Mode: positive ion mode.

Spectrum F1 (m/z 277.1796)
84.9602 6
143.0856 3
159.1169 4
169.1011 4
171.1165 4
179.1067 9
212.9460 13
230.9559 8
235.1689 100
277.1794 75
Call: Ion formula C17H25O3+; adduct and structure open. RT = 5.0 min.
Peaks:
  m/z 171.1165 C13H15+
  m/z 179.1067 C11H15O2+ loss of C6H10O
  m/z 235.1689 C15H23O2+ loss of C2H2O
  m/z 277.1794 C17H25O3+ (precursor)

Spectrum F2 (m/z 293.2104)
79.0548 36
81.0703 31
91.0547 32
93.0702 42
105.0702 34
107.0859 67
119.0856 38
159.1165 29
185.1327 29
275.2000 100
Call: Ion formula C18H29O3+; adduct and structure open. RT = 5.1 min.
Peaks:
  m/z 79.0548 C6H7+
  m/z 81.0703 C6H9+
  m/z 91.0547 C7H7+
  m/z 93.0702 C7H9+
  m/z 105.0702 C8H9+
  m/z 107.0859 C8H11+
  m/z 119.0856 C9H11+
  m/z 159.1165 C12H15+
  m/z 275.2000 C18H27O2+ loss of H2O

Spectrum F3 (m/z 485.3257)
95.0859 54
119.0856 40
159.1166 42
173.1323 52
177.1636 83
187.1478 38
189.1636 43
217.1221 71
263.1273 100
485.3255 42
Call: Ion formula C30H45O5+; adduct and structure open. RT = 5.0 min.
Peaks:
  m/z 95.0859 C7H11+
  m/z 119.0856 C9H11+
  m/z 159.1166 C12H15+
  m/z 173.1323 C13H17+
  m/z 177.1636 C13H21+
  m/z 187.1478 C14H19+
  m/z 189.1636 C14H21+
  m/z 217.1221 C14H17O2+
  m/z 263.1273 C15H19O4+
  m/z 485.3255 C30H45O5+ (precursor)

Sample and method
Source: Stachytarpheta cayennensis
Instrument: Q Exactive
Preparation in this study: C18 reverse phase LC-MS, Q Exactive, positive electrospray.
Material: plant
Extract: methanol-water (4:1)
Method: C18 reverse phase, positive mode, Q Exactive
Latitude and longitude as deposited: 21.63 N, 158.04 W
Project: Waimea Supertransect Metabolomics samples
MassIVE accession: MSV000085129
